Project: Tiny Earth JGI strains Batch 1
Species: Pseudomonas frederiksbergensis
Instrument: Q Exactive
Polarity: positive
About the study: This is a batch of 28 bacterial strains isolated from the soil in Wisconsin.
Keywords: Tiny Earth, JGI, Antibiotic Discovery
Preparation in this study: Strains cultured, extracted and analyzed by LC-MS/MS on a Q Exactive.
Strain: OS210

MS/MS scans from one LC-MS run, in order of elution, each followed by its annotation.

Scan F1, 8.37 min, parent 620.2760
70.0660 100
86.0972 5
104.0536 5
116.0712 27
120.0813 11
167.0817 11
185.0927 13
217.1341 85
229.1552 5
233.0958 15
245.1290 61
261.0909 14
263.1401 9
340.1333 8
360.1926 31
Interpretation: Ion C29H42N5O8S+, likely [M+H]+ of C29H41N5O8S; structure open. Likely class: Polypeptides. (p = 0.99).
Structure candidates for C29H41N5O8S [M+H]+, most likely first: CSCCC(NC(=O)C(N)CCC(=O)O)C(=O)N1CCCC1C(=O)NC(Cc1ccccc1)C(=O)N1CCCC1C(=O)O (in silico) 23%; none of these 77%
Peak assignments: 340.1333 = C15H22N3O4S+; 263.1401 = C14H19N2O3+; 261.0909 = C10H17N2O4S+; 245.1290 = C14H17N2O2+; 233.0958 = C9H17N2O3S+; 229.1552 = C11H21N2O3+; 217.1341 = C13H17N2O+; 185.0927 = C8H13N2O3+; 167.0817 = C8H11N2O2+; 120.0813 = C8H10N+; 116.0712 = C5H10NO2+; 104.0536 = C4H10NS+; 86.0972 = C5H12N+; 70.0660 = C4H8N+

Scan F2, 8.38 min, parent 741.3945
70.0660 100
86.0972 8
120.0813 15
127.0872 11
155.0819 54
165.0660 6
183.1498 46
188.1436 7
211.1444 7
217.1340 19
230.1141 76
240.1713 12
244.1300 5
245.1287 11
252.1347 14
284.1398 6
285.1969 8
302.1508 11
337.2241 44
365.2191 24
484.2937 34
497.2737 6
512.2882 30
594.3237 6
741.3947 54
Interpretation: Ion C36H53N8O9+, likely [M+H]+ of C36H52N8O9; structure open. (p = 0.95).
Structure candidates for C36H52N8O9 [M+H]+, most likely first: CCC(C)C(NC(=O)C1CCCN1C(=O)CNC(=O)C1CCCN1C(=O)C(N)Cc1ccccc1)C(=O)N1CCCC1C(=O)NC(CC(N)=O)C(=O)O 39%; none of these 61%
Peak assignments: 741.3947 = precursor; 497.2737 = C22H37N6O7+; 302.1508 = C16H20N3O3+; 285.1969 = C18H25N2O+; 284.1398 = C16H18N3O2+; 252.1347 = C12H18N3O3+; 245.1287 = C14H17N2O2+; 244.1300 = C10H18N3O4+; 240.1713 = C12H22N3O2+; 230.1141 = C9H16N3O4+; 217.1340 = C13H17N2O+; 211.1444 = C11H19N2O2+; 188.1436 = C13H18N+; 183.1498 = C10H19N2O+; 165.0660 = C8H9N2O2+; 155.0819 = C7H11N2O2+; 127.0872 = C6H11N2O+; 120.0813 = C8H10N+; 86.0972 = C5H12N+; 70.0660 = C4H8N+

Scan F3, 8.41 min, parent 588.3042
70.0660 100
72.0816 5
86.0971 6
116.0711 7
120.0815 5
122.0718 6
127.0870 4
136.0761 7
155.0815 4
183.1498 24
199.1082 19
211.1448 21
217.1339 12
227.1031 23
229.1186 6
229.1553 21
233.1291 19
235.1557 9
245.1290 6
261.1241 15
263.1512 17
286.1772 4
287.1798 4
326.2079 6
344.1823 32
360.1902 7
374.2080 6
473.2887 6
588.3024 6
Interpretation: Ion C29H42N5O8+, likely [M+H]+ of C29H41N5O8; structure open. (p = 0.97).
Peak assignments: 588.3024 = precursor; 374.2080 = C20H28N3O4+; 344.1823 = C15H26N3O6+; 326.2079 = C16H28N3O4+; 287.1798 = C22H23+; 286.1772 = C13H24N3O4+; 263.1512 = C13H19N4O2+; 261.1241 = C14H17N2O3+; 245.1290 = C14H17N2O2+; 233.1291 = C13H17N2O2+; 229.1553 = C11H21N2O3+; 229.1186 = C10H17N2O4+; 227.1031 = C10H15N2O4+; 217.1339 = C13H17N2O+; 211.1448 = C11H19N2O2+; 199.1082 = C9H15N2O3+; 183.1498 = C10H19N2O+; 155.0815 = C7H11N2O2+; 136.0761 = C8H10NO+; 127.0870 = C6H11N2O+; 122.0718 = C6H8N3+; 120.0815 = C8H10N+; 116.0711 = C5H10NO2+; 86.0971 = C5H12N+; 72.0816 = C4H10N+; 70.0660 = C4H8N+

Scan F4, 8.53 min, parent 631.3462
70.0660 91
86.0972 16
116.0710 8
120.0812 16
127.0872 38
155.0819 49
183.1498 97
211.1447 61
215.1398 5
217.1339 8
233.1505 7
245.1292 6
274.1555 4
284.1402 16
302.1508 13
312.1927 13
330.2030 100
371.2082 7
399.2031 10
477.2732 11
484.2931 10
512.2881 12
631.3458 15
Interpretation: Ion C31H47N6O8+, likely [M+H]+ of C31H46N6O8; structure open. Likely class: Polypeptides. (p = 0.97).
Peak assignments: 631.3458 = precursor; 512.2881 = C27H38N5O5+; 477.2732 = C24H37N4O6+; 330.2030 = C15H28N3O5+; 312.1927 = C15H26N3O4+; 302.1508 = C16H20N3O3+; 284.1402 = C16H18N3O2+; 274.1555 = C15H20N3O2+; 245.1292 = C14H17N2O2+; 233.1505 = C10H21N2O4+; 217.1339 = C13H17N2O+; 215.1398 = C10H19N2O3+; 211.1447 = C11H19N2O2+; 183.1498 = C10H19N2O+; 155.0819 = C7H11N2O2+; 127.0872 = C6H11N2O+; 120.0812 = C8H10N+; 116.0710 = C5H10NO2+; 86.0972 = C5H12N+; 70.0660 = C4H8N+

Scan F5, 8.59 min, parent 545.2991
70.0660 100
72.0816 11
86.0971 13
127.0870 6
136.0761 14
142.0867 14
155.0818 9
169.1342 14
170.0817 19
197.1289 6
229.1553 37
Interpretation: Composition C28H41N4O7+; not identified further. (p = 0.99).
Peak assignments: 229.1553 = C11H21N2O3+; 197.1289 = C10H17N2O2+; 170.0817 = C8H12NO3+; 169.1342 = C9H17N2O+; 155.0818 = C7H11N2O2+; 142.0867 = C7H12NO2+; 136.0761 = C8H10NO+; 127.0870 = C6H11N2O+; 86.0971 = C5H12N+; 72.0816 = C4H10N+; 70.0660 = C4H8N+

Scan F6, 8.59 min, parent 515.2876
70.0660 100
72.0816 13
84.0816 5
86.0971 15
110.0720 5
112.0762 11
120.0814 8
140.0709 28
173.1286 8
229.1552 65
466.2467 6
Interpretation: Ion C27H39N4O6+, likely [M+H]+ of C27H38N4O6; structure open. (p = 0.91).
Peak assignments: 229.1552 = C11H21N2O3+; 173.1286 = C8H17N2O2+; 140.0709 = C7H10NO2+; 120.0814 = C8H10N+; 112.0762 = C6H10NO+; 110.0720 = C5H8N3+; 86.0971 = C5H12N+; 84.0816 = C5H10N+; 72.0816 = C4H10N+; 70.0660 = C4H8N+

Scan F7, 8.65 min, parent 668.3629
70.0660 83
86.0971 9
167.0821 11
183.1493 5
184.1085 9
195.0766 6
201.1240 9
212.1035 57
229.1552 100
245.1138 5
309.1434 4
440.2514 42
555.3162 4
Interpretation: Ion C30H50N7O10+, likely [M+H]+ of C30H49N7O10; structure open. (p = 1.00).
Peak assignments: 555.3162 = C25H43N6O8+; 245.1138 = C10H17N2O5+; 229.1552 = C11H21N2O3+; 212.1035 = C9H14N3O3+; 201.1240 = C9H17N2O3+; 195.0766 = C9H11N2O3+; 184.1085 = C8H14N3O2+; 183.1493 = C10H19N2O+; 167.0821 = C8H11N2O2+; 86.0971 = C5H12N+; 70.0660 = C4H8N+

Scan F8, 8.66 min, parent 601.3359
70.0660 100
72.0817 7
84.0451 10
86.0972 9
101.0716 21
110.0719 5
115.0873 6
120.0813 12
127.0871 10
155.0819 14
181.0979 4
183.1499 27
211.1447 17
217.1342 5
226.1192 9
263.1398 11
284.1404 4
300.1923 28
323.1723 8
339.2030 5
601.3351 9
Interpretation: Ion C30H45N6O7+, likely [M+H]+ of C30H44N6O7; structure open. Likely class: Polypeptides. (p = 0.98).
Peak assignments: 601.3351 = precursor; 339.2030 = C16H27N4O4+; 323.1723 = C15H23N4O4+; 300.1923 = C14H26N3O4+; 284.1404 = C16H18N3O2+; 263.1398 = C14H19N2O3+; 226.1192 = C10H16N3O3+; 217.1342 = C13H17N2O+; 211.1447 = C11H19N2O2+; 183.1499 = C10H19N2O+; 181.0979 = C9H13N2O2+; 155.0819 = C7H11N2O2+; 127.0871 = C6H11N2O+; 120.0813 = C8H10N+; 115.0873 = C5H11N2O+; 110.0719 = C5H8N3+; 101.0716 = C4H9N2O+; 86.0972 = C5H12N+; 84.0451 = C4H6NO+; 72.0817 = C4H10N+; 70.0660 = C4H8N+

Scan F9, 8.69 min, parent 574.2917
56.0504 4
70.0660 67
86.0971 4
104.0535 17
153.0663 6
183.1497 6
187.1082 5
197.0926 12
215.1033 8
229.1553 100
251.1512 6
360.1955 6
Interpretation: Ion C25H44N5O8S+, likely [M+H]+ of C25H43N5O8S; structure open. (p = 0.98).
Peak assignments: 360.1955 = C16H30N3O4S+; 251.1512 = C12H19N4O2+; 229.1553 = C11H21N2O3+; 215.1033 = C9H15N2O4+; 197.0926 = C9H13N2O3+; 187.1082 = C8H15N2O3+; 183.1497 = C10H19N2O+; 153.0663 = C7H9N2O2+; 104.0535 = C4H10NS+; 86.0971 = C5H12N+; 70.0660 = C4H8N+; 56.0504 = C3H6N+

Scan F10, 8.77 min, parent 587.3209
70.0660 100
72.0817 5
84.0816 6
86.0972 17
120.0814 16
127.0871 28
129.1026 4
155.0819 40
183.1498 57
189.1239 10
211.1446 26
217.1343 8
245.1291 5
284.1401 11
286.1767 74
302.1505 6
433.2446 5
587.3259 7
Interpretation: Ion C29H43N6O7+, likely [M+H]+ of C29H42N6O7; structure open. (p = 0.99).
Structure candidates for C29H42N6O7 [M+H]+, most likely first: CC(C)CC(NC(=O)C1CCCN1C(=O)C(Cc1ccccc1)NC(=O)C1CCCN1C(=O)CN)C(=O)NCC(=O)O (in silico) 18%; none of these 82%
Peak assignments: 587.3259 = precursor; 302.1505 = C16H20N3O3+; 286.1767 = C13H24N3O4+; 284.1401 = C16H18N3O2+; 245.1291 = C14H17N2O2+; 217.1343 = C13H17N2O+; 211.1446 = C11H19N2O2+; 189.1239 = C8H17N2O3+; 183.1498 = C10H19N2O+; 155.0819 = C7H11N2O2+; 129.1026 = C6H13N2O+; 127.0871 = C6H11N2O+; 120.0814 = C8H10N+; 86.0972 = C5H12N+; 84.0816 = C5H10N+; 72.0817 = C4H10N+; 70.0660 = C4H8N+

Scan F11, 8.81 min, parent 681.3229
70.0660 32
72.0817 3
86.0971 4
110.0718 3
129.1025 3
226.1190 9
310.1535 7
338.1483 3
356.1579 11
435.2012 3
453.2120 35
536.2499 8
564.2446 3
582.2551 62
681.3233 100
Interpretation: Ion C32H46N6NaO9+, likely [M+Na]+ of C32H46N6O9; structure open. (p = 0.96).
Peak assignments: 681.3233 = precursor; 582.2551 = C27H37N5NaO8+ loss of C5H9NO; 564.2446 = C27H35N5NaO7+; 536.2499 = C26H35N5NaO6+; 356.1579 = C14H22N5O6+; 338.1483 = C17H21N3NaO3+; 310.1535 = C16H21N3NaO2+; 226.1190 = C10H16N3O3+; 129.1025 = C6H13N2O+; 110.0718 = C5H8N3+; 86.0971 = C5H12N+; 72.0817 = C4H10N+; 70.0660 = C4H8N+

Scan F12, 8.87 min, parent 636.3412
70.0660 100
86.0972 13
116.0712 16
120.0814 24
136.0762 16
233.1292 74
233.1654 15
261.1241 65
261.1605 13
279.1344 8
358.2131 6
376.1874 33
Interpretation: Ion C34H46N5O7+, likely [M+H]+ of C34H45N5O7; structure open. (p = 1.00).
Structure candidates for C34H45N5O7 [M+H]+, most likely first: CCC(C)C(NC(=O)C(N)Cc1ccccc1)C(=O)N1CCCC1C(=O)NC(Cc1ccc(O)cc1)C(=O)N1CCCC1C(=O)O (in silico) 7%; CC(C)CC(NC(=O)C(N)Cc1ccccc1)C(=O)N1CCCC1C(=O)NC(Cc1ccc(O)cc1)C(=O)N1CCCC1C(=O)O (in silico) 3%; none of these 90%
Peak assignments: 376.1874 = C19H26N3O5+; 358.2131 = C20H28N3O3+; 279.1344 = C14H19N2O4+; 261.1605 = C15H21N2O2+; 261.1241 = C14H17N2O3+; 233.1654 = C14H21N2O+; 233.1292 = C13H17N2O2+; 136.0762 = C8H10NO+; 120.0814 = C8H10N+; 116.0712 = C5H10NO2+; 86.0972 = C5H12N+; 70.0660 = C4H8N+
